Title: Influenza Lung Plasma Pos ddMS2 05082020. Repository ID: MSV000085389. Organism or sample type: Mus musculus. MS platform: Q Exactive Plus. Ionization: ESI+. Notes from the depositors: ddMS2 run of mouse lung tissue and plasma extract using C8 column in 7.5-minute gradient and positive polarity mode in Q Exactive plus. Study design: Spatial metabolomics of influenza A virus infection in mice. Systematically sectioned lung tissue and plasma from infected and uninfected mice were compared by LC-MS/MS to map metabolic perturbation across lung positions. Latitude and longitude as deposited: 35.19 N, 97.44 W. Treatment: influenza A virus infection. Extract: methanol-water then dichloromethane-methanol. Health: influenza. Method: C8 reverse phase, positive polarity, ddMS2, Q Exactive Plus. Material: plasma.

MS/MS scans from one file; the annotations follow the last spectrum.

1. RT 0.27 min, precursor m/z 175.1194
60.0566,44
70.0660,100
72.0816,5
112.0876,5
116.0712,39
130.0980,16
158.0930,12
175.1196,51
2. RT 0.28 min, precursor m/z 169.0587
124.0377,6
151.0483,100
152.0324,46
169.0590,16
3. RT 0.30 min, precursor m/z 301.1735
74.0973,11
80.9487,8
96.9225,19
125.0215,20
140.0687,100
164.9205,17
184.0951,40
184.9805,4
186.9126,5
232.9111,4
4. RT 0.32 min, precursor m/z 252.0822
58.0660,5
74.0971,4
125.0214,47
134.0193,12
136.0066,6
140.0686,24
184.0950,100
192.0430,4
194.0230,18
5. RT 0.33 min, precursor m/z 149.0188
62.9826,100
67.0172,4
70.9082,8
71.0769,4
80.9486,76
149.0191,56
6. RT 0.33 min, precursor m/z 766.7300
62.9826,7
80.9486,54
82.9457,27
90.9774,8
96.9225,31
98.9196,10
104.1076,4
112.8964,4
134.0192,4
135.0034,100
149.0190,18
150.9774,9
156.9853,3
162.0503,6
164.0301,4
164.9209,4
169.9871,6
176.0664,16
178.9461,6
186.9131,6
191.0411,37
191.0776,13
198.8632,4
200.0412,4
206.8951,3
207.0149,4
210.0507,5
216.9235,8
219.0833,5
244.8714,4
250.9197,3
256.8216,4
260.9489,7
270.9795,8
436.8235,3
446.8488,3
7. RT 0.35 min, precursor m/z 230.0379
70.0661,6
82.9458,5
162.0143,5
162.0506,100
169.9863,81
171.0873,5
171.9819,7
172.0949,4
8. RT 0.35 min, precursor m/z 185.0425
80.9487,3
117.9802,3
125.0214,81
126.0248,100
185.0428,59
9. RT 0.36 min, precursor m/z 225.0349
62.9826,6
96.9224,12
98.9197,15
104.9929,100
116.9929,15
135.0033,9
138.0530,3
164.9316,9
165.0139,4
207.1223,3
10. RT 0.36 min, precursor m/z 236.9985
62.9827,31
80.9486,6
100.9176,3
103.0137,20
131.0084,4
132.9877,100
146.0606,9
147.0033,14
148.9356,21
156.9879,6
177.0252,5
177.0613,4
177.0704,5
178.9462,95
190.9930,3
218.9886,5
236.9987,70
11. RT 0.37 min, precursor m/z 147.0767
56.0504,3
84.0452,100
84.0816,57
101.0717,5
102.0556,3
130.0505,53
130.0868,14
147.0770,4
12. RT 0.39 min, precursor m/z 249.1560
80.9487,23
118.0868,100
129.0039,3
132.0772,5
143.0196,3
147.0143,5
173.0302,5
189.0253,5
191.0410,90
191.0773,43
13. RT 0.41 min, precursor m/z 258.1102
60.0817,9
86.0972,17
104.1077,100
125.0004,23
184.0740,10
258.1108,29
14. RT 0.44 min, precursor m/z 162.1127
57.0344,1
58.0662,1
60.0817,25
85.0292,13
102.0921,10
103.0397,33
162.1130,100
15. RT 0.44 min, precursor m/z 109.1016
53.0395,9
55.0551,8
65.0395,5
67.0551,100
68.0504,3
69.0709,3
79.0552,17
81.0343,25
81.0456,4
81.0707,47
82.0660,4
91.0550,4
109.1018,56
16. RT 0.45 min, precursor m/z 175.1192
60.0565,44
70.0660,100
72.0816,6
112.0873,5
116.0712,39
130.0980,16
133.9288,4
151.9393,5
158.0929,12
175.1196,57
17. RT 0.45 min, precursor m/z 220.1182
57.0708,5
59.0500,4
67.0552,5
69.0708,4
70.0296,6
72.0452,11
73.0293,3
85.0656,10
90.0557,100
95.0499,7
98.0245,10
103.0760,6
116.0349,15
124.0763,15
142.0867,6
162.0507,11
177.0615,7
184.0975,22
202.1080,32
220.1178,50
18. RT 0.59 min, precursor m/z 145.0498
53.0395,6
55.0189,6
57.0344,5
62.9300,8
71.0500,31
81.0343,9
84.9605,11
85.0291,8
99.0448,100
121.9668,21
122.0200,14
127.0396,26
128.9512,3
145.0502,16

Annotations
1 (175.1194): Putatively Arginine (C6H14N4O2, [M+H]+): N=C(N)NCCCC(N)C(=O)O. Belongs to Organic acids and derivatives / Carboxylic acids and derivatives.
Annotated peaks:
  70.0660 C4H8N+
  72.0816 C4H10N+
  112.0876 C5H10N3+ (loss of CH5NO2)
  116.0712 C5H10NO2+ (loss of CH5N3)
  130.0980 C5H12N3O+ (loss of CH3NO)
  158.0930 C6H12N3O2+ (loss of NH3)
  175.1196 C6H15N4O2+ precursor
2 (169.0587): C5H10N2O3, seen as [M+Na]+; assigned to Glutamine, NC(=O)CCC(N)C(=O)O. Class: Carboxylic acids and derivatives.
Candidates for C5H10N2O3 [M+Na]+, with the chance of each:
  Glutamine, NC(=O)CCC(N)C(=O)O: 0.94
  none of these: 0.06
Annotated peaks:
  124.0377 C4H7NNaO2+ (loss of CH3NO)
  151.0483 C5H8N2NaO2+ (loss of H2O)
  152.0324 C5H7NNaO3+ (loss of NH3)
  169.0590 C5H10N2NaO3+ precursor
3 (301.1735): No confident match or formula.
4 (252.0822): Unknown.
5 (149.0188): Not annotated.
6 (766.7300): No annotation.
7 (230.0379): No confident match or formula.
8 (185.0425): Unknown.
9 (225.0349): No annotation.
10 (236.9985): Unassigned.
11 (147.0767): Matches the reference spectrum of Glutamine. Formula C5H10N2O3, ion [M+H]+, structure N=C(O)CCC(N)C(=O)O. A positional isomer or stereoisomer could give the same spectrum. Class: Organic acids and derivatives / Carboxylic acids and derivatives.
Annotated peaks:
  56.0504 C3H6N+ (loss of C2H5NO3)
  84.0452 C4H6NO+ (loss of CH5NO2)
  101.0717 C4H9N2O+ (loss of CH2O2)
  102.0556 C4H8NO2+ (loss of CH3NO)
  130.0505 C5H8NO3+ (loss of NH3)
  147.0770 C5H11N2O3+ precursor
12 (249.1560): Unassigned.
13 (258.1102): No confident match or formula.
14 (162.1127): Composition C7H16NO3+; not identified further.
Annotated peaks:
  60.0817 C3H10N+
  85.0292 C4H5O2+ (loss of C3H11NO)
  102.0921 C5H12NO+ (loss of C2H4O2)
  103.0397 C4H7O3+ (loss of C3H9N)
  162.1130 C7H16NO3+ precursor
15 (109.1016): Composition C8H13+; not identified further.
Annotated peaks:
  53.0395 C4H5+ (loss of C4H8)
  55.0551 C4H7+ (loss of C4H6)
  65.0395 C5H5+ (loss of C3H8)
  67.0551 C5H7+ (loss of C3H6)
  79.0552 C6H7+ (loss of C2H6)
  81.0707 C6H9+ (loss of C2H4)
  109.1018 C8H13+ precursor
16 (175.1192): [M+H]+ of Arginine (C6H14N4O2); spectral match. N=C(N)NCCCC(N)C(=O)O. Class: Organic acids and derivatives > Carboxylic acids and derivatives.
Annotated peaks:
  70.0660 C4H8N+
  72.0816 C4H10N+
  112.0873 C5H10N3+ (loss of CH5NO2)
  116.0712 C5H10NO2+ (loss of CH5N3)
  130.0980 C5H12N3O+ (loss of CH3NO)
  158.0929 C6H12N3O2+ (loss of NH3)
  175.1196 C6H15N4O2+ precursor
17 (220.1182): Neutral formula C9H17NO5 ([M+H]+); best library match pantothenic acid, SMILES CC(C)(CO)C(O)C(=O)NCCC(=O)O. Class: Organic oxygen compounds / Organooxygen compounds.
Annotated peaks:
  57.0708 C4H9+
  59.0500 C3H7O+
  67.0552 C5H7+
  69.0708 C5H9+
  70.0296 C3H4NO+
  72.0452 C3H6NO+
  73.0293 C3H5O2+
  85.0656 C5H9O+
  90.0557 C3H8NO2+
  95.0499 C6H7O+
  98.0245 C4H4NO2+
  103.0760 C5H11O2+
  116.0349 C4H6NO3+
  124.0763 C7H10NO+ (loss of C2H8O4)
  142.0867 C7H12NO2+ (loss of C2H6O3)
  184.0975 C9H14NO3+ (loss of 2 H2O)
  202.1080 C9H16NO4+ (loss of H2O)
  220.1178 C9H18NO5+ precursor
18 (145.0498): Composition C6H9O4+; not identified further.
Annotated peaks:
  53.0395 C4H5+ (loss of C2H4O4)
  55.0189 C3H3O+ (loss of C3H6O3)
  57.0344 C3H5O+ (loss of C3H4O3)
  71.0500 C4H7O+ (loss of C2H2O3)
  81.0343 C5H5O+ (loss of CH2O2 + H2O)
  85.0291 C4H5O2+ (loss of C2H4O2)
  99.0448 C5H7O2+ (loss of CH2O2)
  127.0396 C6H7O3+ (loss of H2O)
  145.0502 C6H9O4+ precursor
